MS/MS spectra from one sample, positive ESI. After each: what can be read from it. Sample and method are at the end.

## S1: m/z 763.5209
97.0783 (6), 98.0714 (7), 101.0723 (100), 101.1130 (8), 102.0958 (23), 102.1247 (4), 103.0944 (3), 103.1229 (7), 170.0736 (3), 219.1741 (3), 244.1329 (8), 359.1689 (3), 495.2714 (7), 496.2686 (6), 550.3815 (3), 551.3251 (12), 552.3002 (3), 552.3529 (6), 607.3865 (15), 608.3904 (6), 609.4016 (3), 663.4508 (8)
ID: No annotation. RT = 9.9 min

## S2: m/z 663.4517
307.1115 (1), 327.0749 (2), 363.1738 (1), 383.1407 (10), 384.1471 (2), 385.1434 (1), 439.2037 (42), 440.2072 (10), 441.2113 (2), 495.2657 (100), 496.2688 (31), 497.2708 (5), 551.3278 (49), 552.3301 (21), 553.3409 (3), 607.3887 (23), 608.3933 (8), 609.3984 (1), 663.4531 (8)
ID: Tris(2,4-di-tert-butylphenyl)phosphate, C42H63O4P, [M+H]+, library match (level 2). SMILES CC(C)(C)c1ccc(OP(=O)(Oc2ccc(C(C)(C)C)cc2C(C)(C)C)Oc2ccc(C(C)(C)C)cc2C(C)(C)C)c(C(C)(C)C)c1. (Organic acids and derivatives > Organic phosphoric acids and derivatives). RT = 9.8 min.
Assigned peaks: 663.4531 C42H64O4P+ (precursor); 607.3887 C38H56O4P+ (C4H8 lost); 551.3278 C34H48O4P+; 495.2657 C30H40O4P+; 439.2037 C26H32O4P+; 383.1407 C22H24O4P+

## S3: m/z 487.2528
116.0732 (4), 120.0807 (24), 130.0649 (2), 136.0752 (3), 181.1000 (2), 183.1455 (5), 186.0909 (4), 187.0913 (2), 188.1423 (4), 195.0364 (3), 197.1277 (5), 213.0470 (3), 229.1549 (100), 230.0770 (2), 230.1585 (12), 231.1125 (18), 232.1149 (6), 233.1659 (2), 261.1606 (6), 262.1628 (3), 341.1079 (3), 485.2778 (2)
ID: Ion formula C25H35N4O6+; adduct and structure open. (p = 0.92). RT = 5.9 min.
Assigned peaks: 231.1125 C13H15N2O2+; 229.1549 C11H21N2O3+; 197.1277 C10H17N2O2+; 186.0909 C12H12NO+; 120.0807 C8H10N+

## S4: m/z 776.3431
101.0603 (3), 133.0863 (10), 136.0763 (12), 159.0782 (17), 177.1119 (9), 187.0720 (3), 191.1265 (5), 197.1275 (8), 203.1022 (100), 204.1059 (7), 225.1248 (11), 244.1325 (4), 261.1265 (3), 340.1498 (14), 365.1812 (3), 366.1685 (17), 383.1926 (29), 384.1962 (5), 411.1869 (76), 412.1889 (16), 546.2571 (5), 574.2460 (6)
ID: Ion C35H50N7O13+, likely [M+H]+ of C35H49N7O13; structure open. Likely class: Polypeptides. (p = 0.93). RT = 7.3 min.
Assigned peaks: 383.1926 C17H27N4O6+; 366.1685 C22H24NO4+; 225.1248 C14H15N3+•; 203.1022 C8H15N2O4+; 197.1275 C10H17N2O2+; 191.1265 C9H19O4+; 177.1119 C8H17O4+; 159.0782 C9H9N3+•; 136.0763 C8H10NO+; 133.0863 C6H13O3+
Structure candidates for C35H49N7O13 [M+H]+, most likely first: CC(C)CC(NC(=O)C1CCC(=O)N1)C(=O)NC(CC(=O)O)C(=O)NC(C)C(=O)NC(Cc1ccc(O)cc1)C(=O)N1CCCC1C(=O)NC(CO)C(=O)O (in silico): 0.10; other: 0.90

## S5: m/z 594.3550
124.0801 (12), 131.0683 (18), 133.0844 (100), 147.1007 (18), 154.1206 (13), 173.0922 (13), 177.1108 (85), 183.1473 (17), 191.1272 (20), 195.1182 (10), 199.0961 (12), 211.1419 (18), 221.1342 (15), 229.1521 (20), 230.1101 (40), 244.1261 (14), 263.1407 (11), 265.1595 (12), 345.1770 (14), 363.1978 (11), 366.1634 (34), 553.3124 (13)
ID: Not annotated. RT = 6.5 min

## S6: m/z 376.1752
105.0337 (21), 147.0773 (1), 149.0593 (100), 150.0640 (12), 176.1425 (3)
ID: [M+NH4]+ of C20H22O6: Triethylene glycol dibenzoate, O=C(OCCOCCOCCOC(=O)c1ccccc1)c1ccccc1. Likely class: Benzene and substituted derivatives. (p = 0.97). RT = 7.9 min.
Assigned peaks: 149.0593 C9H9O2+ (piece *CCOC(=O)c1ccccc1); 105.0337 C7H5O+ benzoyl
Structure candidates for C20H22O6 [M+NH4]+, most likely first: Triethylene glycol dibenzoate, O=C(OCCOCCOCCOC(=O)c1ccccc1)c1ccccc1: 0.97; other: 0.03

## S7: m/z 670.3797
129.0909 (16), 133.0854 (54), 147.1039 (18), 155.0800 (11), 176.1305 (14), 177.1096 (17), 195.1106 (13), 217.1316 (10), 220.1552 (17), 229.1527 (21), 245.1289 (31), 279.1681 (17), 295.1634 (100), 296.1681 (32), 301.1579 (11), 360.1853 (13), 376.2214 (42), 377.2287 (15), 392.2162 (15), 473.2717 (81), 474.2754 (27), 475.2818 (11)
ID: Ion C35H52N5O8+, likely [M+H]+ of C35H51N5O8; structure open. Likely class: Polypeptides. (p = 0.91). RT = 7.7 min.
Assigned peaks: 392.2162 C20H30N3O5+; 377.2287 C17H33N2O7+; 376.2214 C20H30N3O4+; 360.1853 C14H26N5O6+; 301.1579 C22H21O+; 245.1289 C14H17N2O2+; 220.1552 C11H18N5+; 217.1316 C11H15N5+•; 176.1305 C11H16N2+•; 155.0800 C5H9N5O+•; 147.1039 C10H13N+•; 129.0909 C7H13O2+

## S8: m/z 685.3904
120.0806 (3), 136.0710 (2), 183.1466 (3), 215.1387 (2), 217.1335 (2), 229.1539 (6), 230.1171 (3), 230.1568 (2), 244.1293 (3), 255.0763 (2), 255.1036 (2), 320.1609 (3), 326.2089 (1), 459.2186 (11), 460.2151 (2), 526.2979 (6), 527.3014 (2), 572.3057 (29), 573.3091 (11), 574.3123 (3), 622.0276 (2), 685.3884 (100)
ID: Ion C33H54N6NaO8+, likely [M+Na]+ of C33H54N6O8; structure open. Likely class: Polypeptides. Another ion of the same compound would help confirm this. (p = 0.91). RT = 6.1 min.
Assigned peaks: 685.3884 C33H54N6NaO8+ (precursor); 526.2979 C26H41N5NaO5+; 460.2151 C20H31N5NaO6+; 326.2089 C19H29NNaO2+; 230.1171 C14H16NO2+; 229.1539 C11H21N2O3+; 217.1335 C13H17N2O+; 215.1387 C10H19N2O3+; 183.1466 C8H20N2NaO+; 136.0710 C3H10N3O3+; 120.0806 C8H10N+

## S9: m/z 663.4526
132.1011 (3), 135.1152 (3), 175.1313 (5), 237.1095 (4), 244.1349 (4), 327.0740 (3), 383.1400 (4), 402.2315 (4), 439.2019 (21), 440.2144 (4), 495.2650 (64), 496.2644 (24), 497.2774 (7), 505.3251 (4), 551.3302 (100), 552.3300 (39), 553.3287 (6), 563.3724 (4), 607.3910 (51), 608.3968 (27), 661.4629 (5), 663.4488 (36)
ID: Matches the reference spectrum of Tris(2,4-di-tert-butylphenyl)phosphate. Formula C42H63O4P, ion [M+H]+, structure CC(C)(C)c1ccc(OP(=O)(Oc2ccc(C(C)(C)C)cc2C(C)(C)C)Oc2ccc(C(C)(C)C)cc2C(C)(C)C)c(C(C)(C)C)c1. Compound class: Organic acids and derivatives > Organic phosphoric acids and derivatives. RT = 10.5 min.
Assigned peaks: 663.4488 C42H64O4P+ (precursor); 608.3968 C38H57O4P+•; 607.3910 C38H56O4P+ (C4H8 lost); 495.2650 C30H40O4P+; 439.2019 C26H32O4P+; 383.1400 C22H24O4P+

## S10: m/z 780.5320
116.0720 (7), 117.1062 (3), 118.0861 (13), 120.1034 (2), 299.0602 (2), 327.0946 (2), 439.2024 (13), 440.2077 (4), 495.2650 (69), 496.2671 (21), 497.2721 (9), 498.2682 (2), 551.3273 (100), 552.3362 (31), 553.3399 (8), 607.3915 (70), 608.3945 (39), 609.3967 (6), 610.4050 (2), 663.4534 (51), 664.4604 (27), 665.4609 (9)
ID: No annotation. RT = 9.9 min

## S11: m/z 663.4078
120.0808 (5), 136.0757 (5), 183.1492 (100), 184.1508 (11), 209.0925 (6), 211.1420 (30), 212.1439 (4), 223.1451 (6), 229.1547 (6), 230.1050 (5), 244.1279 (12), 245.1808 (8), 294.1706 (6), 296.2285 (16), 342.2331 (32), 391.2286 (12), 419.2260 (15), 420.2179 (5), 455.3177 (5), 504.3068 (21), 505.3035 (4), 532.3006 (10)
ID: Ion C33H55N6O8+, likely [M+H]+ of C33H54N6O8; structure open. Likely class: Polypeptides. (p = 0.92). RT = 6.1 min.
Assigned peaks: 532.3006 C28H42N3O7+; 505.3035 C31H41N2O4+; 504.3068 C27H42N3O6+; 391.2286 C15H31N6O6+; 342.2331 C12H32N5O6+; 296.2285 C11H30N5O4+; 244.1279 C10H18N3O4+; 229.1547 C11H21N2O3+; 211.1420 C9H17N5O+•; 209.0925 C10H13N2O3+; 183.1492 C10H19N2O+; 136.0757 C8H10NO+; 120.0808 C8H10N+

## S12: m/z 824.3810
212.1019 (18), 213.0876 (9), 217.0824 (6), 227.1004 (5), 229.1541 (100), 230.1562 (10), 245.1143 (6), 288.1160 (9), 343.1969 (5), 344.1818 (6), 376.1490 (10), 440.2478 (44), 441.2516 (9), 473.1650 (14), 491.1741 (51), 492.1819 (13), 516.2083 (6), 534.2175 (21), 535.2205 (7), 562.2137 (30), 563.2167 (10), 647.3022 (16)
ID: No confident match or formula. RT = 6.2 min

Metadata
Source: Staphylococcus aureus
Instrument: maXis
Preparation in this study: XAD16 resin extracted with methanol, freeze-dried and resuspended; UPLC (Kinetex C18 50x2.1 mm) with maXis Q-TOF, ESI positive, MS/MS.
This injection: setting: anaerobic; extract: methanol-water (4:1); treatment: monoculture; strain: JE2; method: C18 reversed phase, maXis Q-TOF, ESI positive; medium: BHI with XAD16; material: culture XAD16 extract
Study: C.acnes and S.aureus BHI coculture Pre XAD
